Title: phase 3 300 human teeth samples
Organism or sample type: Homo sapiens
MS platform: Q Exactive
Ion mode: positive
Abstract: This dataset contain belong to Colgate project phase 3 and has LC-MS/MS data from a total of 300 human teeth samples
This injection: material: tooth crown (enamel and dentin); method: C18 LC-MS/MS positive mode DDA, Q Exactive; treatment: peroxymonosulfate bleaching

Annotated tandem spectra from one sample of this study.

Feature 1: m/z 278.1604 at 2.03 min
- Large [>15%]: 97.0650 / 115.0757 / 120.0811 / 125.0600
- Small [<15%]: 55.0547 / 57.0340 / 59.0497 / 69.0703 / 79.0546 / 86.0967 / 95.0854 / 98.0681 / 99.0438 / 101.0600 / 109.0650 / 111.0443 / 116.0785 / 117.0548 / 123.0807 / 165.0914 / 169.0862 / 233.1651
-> Ion C12H24NO6+, likely [M+NH4]+ of C12H20O6; structure open. (p = 0.91).
Peak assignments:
57.0340: C3H5O+
59.0497: C3H7O+
69.0703: C5H9+
97.0650: C6H9O+
99.0438: C5H7O2+
101.0600: C5H9O2+
109.0650: C7H9O+
111.0443: C6H7O2+
115.0757: C6H11O2+
117.0548: C5H9O3+
125.0600: C7H9O2+
165.0914: C10H13O2+
169.0862: C9H13O3+

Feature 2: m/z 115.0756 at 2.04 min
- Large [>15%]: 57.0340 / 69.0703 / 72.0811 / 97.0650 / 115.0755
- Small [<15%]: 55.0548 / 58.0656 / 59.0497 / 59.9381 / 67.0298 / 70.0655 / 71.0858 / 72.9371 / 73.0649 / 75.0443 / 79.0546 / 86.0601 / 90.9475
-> The ion is C6H11O2+. (p = 1.00).
Peak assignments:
55.0548: C4H7+ (loss of C2H4O2)
57.0340: C3H5O+ (loss of C3H6O)
59.0497: C3H7O+ (loss of C3H4O)
69.0703: C5H9+ (loss of CH2O2)
71.0858: C5H11+ (loss of CO2)
75.0443: C3H7O2+ (loss of C3H4)
79.0546: C6H7+ (loss of 2 H2O)
97.0650: C6H9O+ (loss of H2O)
115.0755: C6H11O2+ (precursor)

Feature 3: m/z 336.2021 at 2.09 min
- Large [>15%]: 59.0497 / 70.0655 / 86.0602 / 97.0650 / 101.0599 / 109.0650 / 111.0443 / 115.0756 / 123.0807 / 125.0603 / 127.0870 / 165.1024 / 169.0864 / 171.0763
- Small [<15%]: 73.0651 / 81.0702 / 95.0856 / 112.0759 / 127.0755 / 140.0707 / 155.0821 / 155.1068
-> The ion is C15H30NO7+. (p = 0.91).
Peak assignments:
59.0497: C3H7O+
73.0651: C4H9O+
81.0702: C6H9+
95.0856: C7H11+
97.0650: C6H9O+
101.0599: C5H9O2+
109.0650: C7H9O+
111.0443: C6H7O2+
115.0756: C6H11O2+
125.0603: C7H9O2+
127.0755: C7H11O2+
155.1068: C9H15O2+
169.0864: C9H13O3+

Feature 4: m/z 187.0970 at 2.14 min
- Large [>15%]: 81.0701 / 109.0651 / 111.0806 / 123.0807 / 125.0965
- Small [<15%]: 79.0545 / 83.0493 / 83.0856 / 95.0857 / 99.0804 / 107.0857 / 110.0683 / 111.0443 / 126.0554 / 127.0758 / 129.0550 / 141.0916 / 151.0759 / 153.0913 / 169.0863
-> The ion is C9H15O4+. (p = 0.99).
Peak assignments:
81.0701: C6H9+
95.0857: C7H11+ (loss of C2H4O4)
109.0651: C7H9O+ (loss of C2H6O3)
111.0443: C6H7O2+ (loss of C3H8O2)
111.0806: C7H11O+ (loss of C2H4O3)
125.0965: C8H13O+ (loss of CH2O3)
127.0758: C7H11O2+ (loss of C2H4O2)
129.0550: C6H9O3+ (loss of C3H6O)
141.0916: C8H13O2+ (loss of CH2O2)
169.0863: C9H13O3+ (loss of H2O)

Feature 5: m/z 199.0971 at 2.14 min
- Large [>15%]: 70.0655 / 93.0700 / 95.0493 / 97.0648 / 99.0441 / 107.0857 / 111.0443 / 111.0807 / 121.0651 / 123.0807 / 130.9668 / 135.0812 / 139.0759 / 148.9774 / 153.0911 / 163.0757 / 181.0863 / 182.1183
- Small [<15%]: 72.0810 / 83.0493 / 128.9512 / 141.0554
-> Precursor ion composition C10H15O4+; no structure assigned.
Peak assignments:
83.0493: C5H7O+
93.0700: C7H9+
95.0493: C6H7O+
97.0648: C6H9O+
99.0441: C5H7O2+
107.0857: C8H11+ (loss of C2H4O4)
111.0443: C6H7O2+ (loss of C4H8O2)
111.0807: C7H11O+ (loss of C3H4O3)
121.0651: C8H9O+ (loss of C2H6O3)
135.0812: C9H11O+ (loss of CH2O2 + H2O)
139.0759: C8H11O2+ (loss of C2H4O2)
141.0554: C7H9O3+ (loss of C3H6O)
153.0911: C9H13O2+ (loss of CH2O2)
163.0757: C10H11O2+ (loss of 2 H2O)
181.0863: C10H13O3+ (loss of H2O)

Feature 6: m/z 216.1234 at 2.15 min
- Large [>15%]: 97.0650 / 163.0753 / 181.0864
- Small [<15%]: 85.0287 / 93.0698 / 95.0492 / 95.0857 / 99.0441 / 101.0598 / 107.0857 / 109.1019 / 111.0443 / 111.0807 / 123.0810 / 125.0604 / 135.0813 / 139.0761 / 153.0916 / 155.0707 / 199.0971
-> Ion C10H18NO4+, likely [M+NH4]+ of C10H14O4; structure open. (p = 0.94).
Ranked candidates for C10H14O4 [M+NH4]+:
1-(2-methyl-5-oxooxolan-2-yl)pentane-1,4-dione, CC(=O)CCC(=O)C1(C)CCC(=O)O1, p=0.15
5-methyl-5-[(5-oxooxolan-2-yl)methyl]oxolan-2-one, CC1(CC2CCC(=O)O2)CCC(=O)O1, p=0.03
not listed, p=0.82
Peak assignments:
93.0698: C7H9+
95.0492: C6H7O+
95.0857: C7H11+
97.0650: C6H9O+
99.0441: C5H7O2+
109.1019: C8H13+
111.0443: C6H7O2+
111.0807: C7H11O+
135.0813: C9H11O+ (loss of CH7NO3)
139.0761: C8H11O2+ (loss of C2H7NO2)
153.0916: C9H13O2+ (loss of CH5NO2)
163.0753: C10H11O2+ (loss of 2 H2O + NH3)
181.0864: C10H13O3+ (loss of H2O + NH3)
199.0971: C10H15O4+ (loss of NH3)

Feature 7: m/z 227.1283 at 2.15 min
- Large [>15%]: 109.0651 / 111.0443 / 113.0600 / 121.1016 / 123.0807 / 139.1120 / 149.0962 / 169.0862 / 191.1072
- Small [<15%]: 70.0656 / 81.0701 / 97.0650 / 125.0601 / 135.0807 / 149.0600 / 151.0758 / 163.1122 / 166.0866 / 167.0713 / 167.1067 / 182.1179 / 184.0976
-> Precursor ion composition C12H19O4+; no structure assigned.
Peak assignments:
81.0701: C6H9+
97.0650: C6H9O+
109.0651: C7H9O+
111.0443: C6H7O2+
113.0600: C6H9O2+
121.1016: C9H13+
125.0601: C7H9O2+
135.0807: C9H11O+ (loss of C3H8O3)
139.1120: C9H15O+ (loss of C3H4O3)
149.0600: C9H9O2+ (loss of C3H10O2)
149.0962: C10H13O+ (loss of C2H6O3)
151.0758: C9H11O2+ (loss of C3H8O2)
163.1122: C11H15O+ (loss of CH2O2 + H2O)
167.0713: C9H11O3+ (loss of C3H8O)
167.1067: C10H15O2+ (loss of C2H4O2)
169.0862: C9H13O3+ (loss of C3H6O)
191.1072: C12H15O2+ (loss of 2 H2O)

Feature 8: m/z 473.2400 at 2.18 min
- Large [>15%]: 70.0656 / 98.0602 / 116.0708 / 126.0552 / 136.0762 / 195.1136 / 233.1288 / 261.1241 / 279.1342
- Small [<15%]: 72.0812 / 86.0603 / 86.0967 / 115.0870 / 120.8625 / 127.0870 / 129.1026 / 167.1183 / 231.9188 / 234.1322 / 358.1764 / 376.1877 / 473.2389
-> Ion C24H33N4O6+, likely [M+H]+ of C24H32N4O6; structure open. (p = 1.00).
Ranked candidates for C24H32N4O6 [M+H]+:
O=C(O)C1CCCN1C(=O)C(Cc1ccc(O)cc1)NC(=O)C1CCCN1C(=O)C1CCCN1 (in silico), p=0.13
not listed, p=0.87
Peak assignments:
70.0656: C4H8N+
72.0812: C4H10N+
86.0603: C4H8NO+
86.0967: C5H12N+
98.0602: C5H8NO+
116.0708: C5H10NO2+
126.0552: C6H8NO2+
129.1026: C6H13N2O+
136.0762: C8H10NO+
167.1183: C9H15N2O+
195.1136: C10H15N2O2+
233.1288: C13H17N2O2+
261.1241: C14H17N2O3+
279.1342: C14H19N2O4+
358.1764: C19H24N3O4+
376.1877: C19H26N3O5+ (loss of C5H7NO)
473.2389: C24H33N4O6+ (precursor)

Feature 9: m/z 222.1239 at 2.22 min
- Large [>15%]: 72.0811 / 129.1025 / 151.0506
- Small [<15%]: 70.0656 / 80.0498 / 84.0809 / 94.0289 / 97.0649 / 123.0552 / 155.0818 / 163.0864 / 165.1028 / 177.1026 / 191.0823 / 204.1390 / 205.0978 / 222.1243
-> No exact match. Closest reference: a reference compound, O=C(NCC(=O)N1CCCC1)Nc1ccc2ccccc2c1 ([M+H]+ 298.1550), shifted by -76.0313 (-C6H4). (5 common, 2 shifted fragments) Ion C11H16N3O2+, neutral C11H15N3O2. The link is tentative.
Peak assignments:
70.0656: C4H8N+
72.0811: C4H10N+
84.0809: C5H10N+
123.0552: C6H7N2O+ (loss of C5H9NO)
129.1025: C6H13N2O+ (loss of C5H3NO)
151.0506: C7H7N2O2+ (loss of C4H9N)
155.0818: C7H11N2O2+ (loss of C4H5N)
222.1243: C11H16N3O2+ (precursor)

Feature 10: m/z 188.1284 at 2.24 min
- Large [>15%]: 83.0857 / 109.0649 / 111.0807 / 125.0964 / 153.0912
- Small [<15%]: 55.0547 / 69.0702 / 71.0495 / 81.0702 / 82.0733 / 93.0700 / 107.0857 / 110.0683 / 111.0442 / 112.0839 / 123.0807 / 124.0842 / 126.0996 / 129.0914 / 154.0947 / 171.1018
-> The ion is C9H18NO3+. (p = 1.00).
Peak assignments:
55.0547: C4H7+
69.0702: C5H9+
81.0702: C6H9+
83.0857: C6H11+
93.0700: C7H9+ (loss of C2H9NO3)
107.0857: C8H11+ (loss of CH7NO3)
109.0649: C7H9O+ (loss of C2H9NO2)
111.0442: C6H7O2+ (loss of C3H11NO)
111.0807: C7H11O+ (loss of C2H7NO2)
125.0964: C8H13O+ (loss of CH5NO2)
129.0914: C7H13O2+ (loss of C2H5NO)
153.0912: C9H13O2+ (loss of H2O + NH3)
171.1018: C9H15O3+ (loss of NH3)

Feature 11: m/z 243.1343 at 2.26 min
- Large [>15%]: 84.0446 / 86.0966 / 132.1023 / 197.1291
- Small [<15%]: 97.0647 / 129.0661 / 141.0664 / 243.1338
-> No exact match. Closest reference: Pyroglutamylvaline, CC(C)C(NC(=O)C1CCC(=O)N1)C(=O)O ([M+H]+ 229.1183), shifted by +14.0157 (+CH2). (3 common, 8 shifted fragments) Ion C11H19N2O4+, neutral C11H18N2O4. Most simply one more CH2 (methylated form or homolog), position undetermined. Treat the relationship as a lead only.
Peak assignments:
84.0446: C4H6NO+
86.0966: C5H12N+
129.0661: C5H9N2O2+
132.1023: C6H14NO2+
197.1291: C10H17N2O2+ (loss of CH2O2)
243.1338: C11H19N2O4+ (precursor)

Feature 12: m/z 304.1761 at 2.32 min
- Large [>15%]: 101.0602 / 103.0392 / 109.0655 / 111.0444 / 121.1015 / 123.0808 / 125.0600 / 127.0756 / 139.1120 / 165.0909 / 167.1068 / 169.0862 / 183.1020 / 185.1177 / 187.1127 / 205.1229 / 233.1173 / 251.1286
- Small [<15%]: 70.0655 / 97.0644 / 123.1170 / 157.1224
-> Ion C14H26NO6+, likely [M+NH4]+ of C14H22O6; structure open. (p = 0.96).
Peak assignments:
97.0644: C6H9O+
101.0602: C5H9O2+
103.0392: C4H7O3+
109.0655: C7H9O+
111.0444: C6H7O2+
121.1015: C9H13+
123.1170: C9H15+
125.0600: C7H9O2+
127.0756: C7H11O2+
139.1120: C9H15O+
157.1224: C9H17O2+
165.0909: C10H13O2+
167.1068: C10H15O2+
169.0862: C9H13O3+
183.1020: C10H15O3+
185.1177: C10H17O3+
187.1127: C13H15O+
205.1229: C13H17O2+ (loss of CH9NO4)
233.1173: C14H17O3+ (loss of H9NO3)
251.1286: C14H19O4+ (loss of 2 H2O + NH3)

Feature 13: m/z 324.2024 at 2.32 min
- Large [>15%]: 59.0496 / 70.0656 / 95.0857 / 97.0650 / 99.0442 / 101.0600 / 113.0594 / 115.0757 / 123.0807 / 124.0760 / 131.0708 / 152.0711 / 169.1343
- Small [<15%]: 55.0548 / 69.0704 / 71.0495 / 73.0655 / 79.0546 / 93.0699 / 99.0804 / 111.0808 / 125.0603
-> The ion is C14H30NO7+. (p = 0.98).
Peak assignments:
55.0548: C4H7+
59.0496: C3H7O+
69.0704: C5H9+
71.0495: C4H7O+
73.0655: C4H9O+
79.0546: C6H7+
93.0699: C7H9+
95.0857: C7H11+
97.0650: C6H9O+
99.0442: C5H7O2+
99.0804: C6H11O+
101.0600: C5H9O2+
111.0808: C7H11O+
113.0594: C6H9O2+
115.0757: C6H11O2+
125.0603: C7H9O2+
131.0708: C6H11O3+
152.0711: C8H10NO2+

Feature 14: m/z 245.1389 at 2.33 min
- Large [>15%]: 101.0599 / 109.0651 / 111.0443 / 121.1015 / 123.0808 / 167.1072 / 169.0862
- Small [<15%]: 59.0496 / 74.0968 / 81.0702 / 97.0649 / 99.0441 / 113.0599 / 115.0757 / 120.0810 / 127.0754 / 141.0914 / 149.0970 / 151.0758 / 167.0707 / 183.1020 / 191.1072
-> The ion is C12H21O5+. (p = 0.98).
Peak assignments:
59.0496: C3H7O+
81.0702: C6H9+
97.0649: C6H9O+
99.0441: C5H7O2+
101.0599: C5H9O2+
109.0651: C7H9O+
111.0443: C6H7O2+
113.0599: C6H9O2+
115.0757: C6H11O2+
121.1015: C9H13+
127.0754: C7H11O2+
141.0914: C8H13O2+
149.0970: C10H13O+ (loss of C2H8O4)
151.0758: C9H11O2+ (loss of C3H10O3)
167.0707: C9H11O3+ (loss of C3H10O2)
167.1072: C10H15O2+ (loss of C2H6O3)
169.0862: C9H13O3+ (loss of C3H8O2)
183.1020: C10H15O3+ (loss of C2H6O2)
191.1072: C12H15O2+ (loss of 3 H2O)

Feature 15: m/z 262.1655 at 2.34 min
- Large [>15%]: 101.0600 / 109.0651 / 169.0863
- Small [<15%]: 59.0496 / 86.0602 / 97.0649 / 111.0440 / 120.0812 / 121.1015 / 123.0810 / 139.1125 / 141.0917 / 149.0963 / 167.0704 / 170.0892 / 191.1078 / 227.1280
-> Ion C12H24NO5+, likely [M+NH4]+ of C12H20O5; structure open. (p = 0.97).
Peak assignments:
59.0496: C3H7O+
97.0649: C6H9O+
101.0600: C5H9O2+
109.0651: C7H9O+
121.1015: C9H13+
167.0704: C9H11O3+ (loss of C3H13NO2)
169.0863: C9H13O3+ (loss of C3H11NO2)
227.1280: C12H19O4+ (loss of H2O + NH3)

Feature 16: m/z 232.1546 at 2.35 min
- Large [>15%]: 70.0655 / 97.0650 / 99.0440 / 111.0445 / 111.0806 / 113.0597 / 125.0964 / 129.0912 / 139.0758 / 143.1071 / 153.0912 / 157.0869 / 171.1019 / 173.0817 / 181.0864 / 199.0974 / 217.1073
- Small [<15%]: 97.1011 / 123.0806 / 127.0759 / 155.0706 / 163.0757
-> The ion is C11H22NO4+. (p = 1.00).
Peak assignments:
97.0650: C6H9O+
97.1011: C7H13+
99.0440: C5H7O2+
111.0445: C6H7O2+
111.0806: C7H11O+
113.0597: C6H9O2+
125.0964: C8H13O+
127.0759: C7H11O2+
129.0912: C7H13O2+
139.0758: C8H11O2+ (loss of C3H11NO2)
143.1071: C8H15O2+ (loss of C3H7NO2)
153.0912: C9H13O2+ (loss of C2H9NO2)
155.0706: C8H11O3+ (loss of C3H11NO)
157.0869: C8H13O3+ (loss of C3H9NO)
171.1019: C9H15O3+ (loss of C2H7NO)
173.0817: C8H13O4+ (loss of C3H9N)

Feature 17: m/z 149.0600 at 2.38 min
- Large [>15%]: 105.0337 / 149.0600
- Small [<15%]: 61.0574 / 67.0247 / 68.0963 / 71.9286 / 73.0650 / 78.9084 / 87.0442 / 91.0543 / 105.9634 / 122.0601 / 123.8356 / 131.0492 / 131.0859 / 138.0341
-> Ion C9H9O2+, likely [M+H]+ of C9H8O2; structure open. (p = 0.91).
Ranked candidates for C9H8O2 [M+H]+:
Cinnamic acid, O=C(O)C=Cc1ccccc1, p=0.44
Vinyl benzoate, C=COC(=O)c1ccccc1, p=0.10
not listed, p=0.46
Peak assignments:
91.0543: C7H7+ (loss of C2H2O2)
105.0337: C7H5O+ (loss of C2H4O)
131.0492: C9H7O+ (loss of H2O)
149.0600: C9H9O2+ (precursor)

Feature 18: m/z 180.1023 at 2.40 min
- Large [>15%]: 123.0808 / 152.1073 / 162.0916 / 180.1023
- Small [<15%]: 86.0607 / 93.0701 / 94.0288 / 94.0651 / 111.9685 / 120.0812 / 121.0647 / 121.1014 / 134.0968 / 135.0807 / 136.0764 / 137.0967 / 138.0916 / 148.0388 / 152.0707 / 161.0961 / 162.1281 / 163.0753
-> Ion C10H14NO2+, likely [M+H]+ of C10H13NO2; structure open. (p = 0.82).
Peak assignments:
86.0607: C4H8NO+ (loss of C6H6O)
93.0701: C7H9+ (loss of C3H5NO2)
94.0288: C5H4NO+ (loss of C5H10O)
94.0651: C6H8N+ (loss of C4H6O2)
120.0812: C8H10N+ (loss of C2H4O2)
121.0647: C8H9O+ (loss of C2H5NO)
121.1014: C9H13+ (loss of CHNO2)
134.0968: C9H12N+ (loss of CH2O2)
135.0807: C9H11O+ (loss of CH3NO)
136.0764: C8H10NO+ (loss of C2H4O)
137.0967: C9H13O+ (loss of HNCO)
138.0916: C8H12NO+ (loss of C2H2O)
152.0707: C8H10NO2+ (loss of C2H4)
152.1073: C9H14NO+ (loss of CO)
162.0916: C10H12NO+ (loss of H2O)
163.0753: C10H11O2+ (loss of NH3)
180.1023: C10H14NO2+ (precursor)

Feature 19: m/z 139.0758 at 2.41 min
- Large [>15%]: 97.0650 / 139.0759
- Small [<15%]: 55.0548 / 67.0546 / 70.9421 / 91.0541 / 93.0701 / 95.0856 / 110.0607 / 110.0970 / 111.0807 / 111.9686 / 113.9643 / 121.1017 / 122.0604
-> The ion is C8H11O2+. (p = 1.00).
Ranked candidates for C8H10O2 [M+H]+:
Anisyl alcohol, COc1ccc(CO)cc1, p=0.05
[(E)-hex-2-en-4-ynyl] acetate, CC#CC=CCOC(C)=O, p=0.04
3-Acetyl-2,5-dimethylfuran, CC(=O)c1cc(C)oc1C, p=0.03
not listed, p=0.88
Peak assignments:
55.0548: C4H7+ (loss of C4H4O2)
67.0546: C5H7+ (loss of C3H4O2)
91.0541: C7H7+ (loss of CH4O2)
93.0701: C7H9+ (loss of CH2O2)
95.0856: C7H11+ (loss of CO2)
97.0650: C6H9O+ (loss of C2H2O)
111.0807: C7H11O+ (loss of CO)
139.0759: C8H11O2+ (precursor)

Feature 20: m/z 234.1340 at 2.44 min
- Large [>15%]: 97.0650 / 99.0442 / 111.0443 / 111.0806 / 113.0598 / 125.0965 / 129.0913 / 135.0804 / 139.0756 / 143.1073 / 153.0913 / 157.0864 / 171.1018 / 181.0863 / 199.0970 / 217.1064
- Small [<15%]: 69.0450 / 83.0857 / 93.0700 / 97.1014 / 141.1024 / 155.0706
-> The ion is C10H20NO5+. (p = 1.00).
Peak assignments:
83.0857: C6H11+
93.0700: C7H9+
97.0650: C6H9O+
97.1014: C7H13+
99.0442: C5H7O2+
111.0443: C6H7O2+
111.0806: C7H11O+
113.0598: C6H9O2+
125.0965: C8H13O+
129.0913: C7H13O2+
135.0804: C9H11O+ (loss of CH9NO4)
139.0756: C8H11O2+ (loss of C2H9NO3)
143.1073: C8H15O2+ (loss of C2H5NO3)
153.0913: C9H13O2+ (loss of CH7NO3)
155.0706: C8H11O3+ (loss of C2H9NO2)
157.0864: C8H13O3+ (loss of C2H7NO2)
171.1018: C9H15O3+ (loss of CH5NO2)
181.0863: C10H13O3+ (loss of 2 H2O + NH3)
199.0970: C10H15O4+ (loss of H2O + NH3)

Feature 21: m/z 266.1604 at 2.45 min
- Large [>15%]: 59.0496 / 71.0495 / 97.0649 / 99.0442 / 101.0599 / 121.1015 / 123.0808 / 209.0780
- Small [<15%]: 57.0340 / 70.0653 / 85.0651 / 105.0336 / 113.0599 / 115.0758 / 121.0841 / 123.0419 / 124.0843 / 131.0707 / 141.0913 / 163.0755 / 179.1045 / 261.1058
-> Ion C11H24NO6+, likely [M+NH4]+ of C11H20O6; structure open. (p = 0.92).
Peak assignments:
57.0340: C3H5O+
59.0496: C3H7O+
71.0495: C4H7O+
85.0651: C5H9O+
97.0649: C6H9O+
99.0442: C5H7O2+
101.0599: C5H9O2+
105.0336: C7H5O+
113.0599: C6H9O2+
115.0758: C6H11O2+
121.1015: C9H13+
131.0707: C6H11O3+
141.0913: C8H13O2+
163.0755: C10H11O2+

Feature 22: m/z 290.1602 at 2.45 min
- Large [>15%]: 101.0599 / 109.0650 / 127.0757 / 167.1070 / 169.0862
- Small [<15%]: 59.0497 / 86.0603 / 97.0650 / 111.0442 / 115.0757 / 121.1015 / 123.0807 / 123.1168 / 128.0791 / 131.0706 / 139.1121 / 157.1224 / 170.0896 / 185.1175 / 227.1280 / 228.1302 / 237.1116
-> The ion is C13H24NO6+. (p = 0.99).
Peak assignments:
59.0497: C3H7O+
97.0650: C6H9O+
101.0599: C5H9O2+
109.0650: C7H9O+
111.0442: C6H7O2+
115.0757: C6H11O2+
121.1015: C9H13+
127.0757: C7H11O2+
131.0706: C6H11O3+
139.1121: C9H15O+
157.1224: C9H17O2+
167.1070: C10H15O2+
169.0862: C9H13O3+
185.1175: C10H17O3+
227.1280: C12H19O4+ (loss of CH5NO2)
237.1116: C13H17O4+ (loss of 2 H2O + NH3)

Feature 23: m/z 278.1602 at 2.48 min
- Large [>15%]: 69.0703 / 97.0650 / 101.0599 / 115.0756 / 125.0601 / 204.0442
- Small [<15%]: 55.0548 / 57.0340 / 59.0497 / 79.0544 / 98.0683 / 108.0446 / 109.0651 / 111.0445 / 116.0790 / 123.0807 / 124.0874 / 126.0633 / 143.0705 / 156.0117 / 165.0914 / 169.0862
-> Ion C12H24NO6+, likely [M+NH4]+ of C12H20O6; structure open. (p = 0.91).
Peak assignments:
55.0548: C4H7+
57.0340: C3H5O+
59.0497: C3H7O+
69.0703: C5H9+
79.0544: C6H7+
97.0650: C6H9O+
101.0599: C5H9O2+
109.0651: C7H9O+
111.0445: C6H7O2+
115.0756: C6H11O2+
125.0601: C7H9O2+
143.0705: C7H11O3+
165.0914: C10H13O2+
169.0862: C9H13O3+

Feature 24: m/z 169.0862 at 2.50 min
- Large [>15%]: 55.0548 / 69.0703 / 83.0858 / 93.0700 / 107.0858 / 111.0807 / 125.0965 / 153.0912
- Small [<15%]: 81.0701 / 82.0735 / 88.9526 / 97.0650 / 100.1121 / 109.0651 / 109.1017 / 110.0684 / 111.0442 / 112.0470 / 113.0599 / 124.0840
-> The ion is C9H13O3+. (p = 1.00).
Peak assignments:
55.0548: C4H7+
69.0703: C5H9+
81.0701: C6H9+ (loss of C3H4O3)
83.0858: C6H11+ (loss of C3H2O3)
93.0700: C7H9+ (loss of C2H4O3)
107.0858: C8H11+ (loss of CH2O3)
109.0651: C7H9O+ (loss of C2H4O2)
111.0442: C6H7O2+ (loss of C3H6O)
111.0807: C7H11O+ (loss of C2H2O2)
125.0965: C8H13O+ (loss of CO2)

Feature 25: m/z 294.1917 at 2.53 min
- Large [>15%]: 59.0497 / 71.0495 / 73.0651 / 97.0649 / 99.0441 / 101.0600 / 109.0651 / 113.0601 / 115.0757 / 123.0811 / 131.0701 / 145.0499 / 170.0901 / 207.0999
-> Tentative composition C13H28NO6+. (p = 0.54).
Peak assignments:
59.0497: C3H7O+
71.0495: C4H7O+
73.0651: C4H9O+
97.0649: C6H9O+
99.0441: C5H7O2+
101.0600: C5H9O2+
109.0651: C7H9O+
113.0601: C6H9O2+
115.0757: C6H11O2+
131.0701: C6H11O3+
145.0499: C6H9O4+
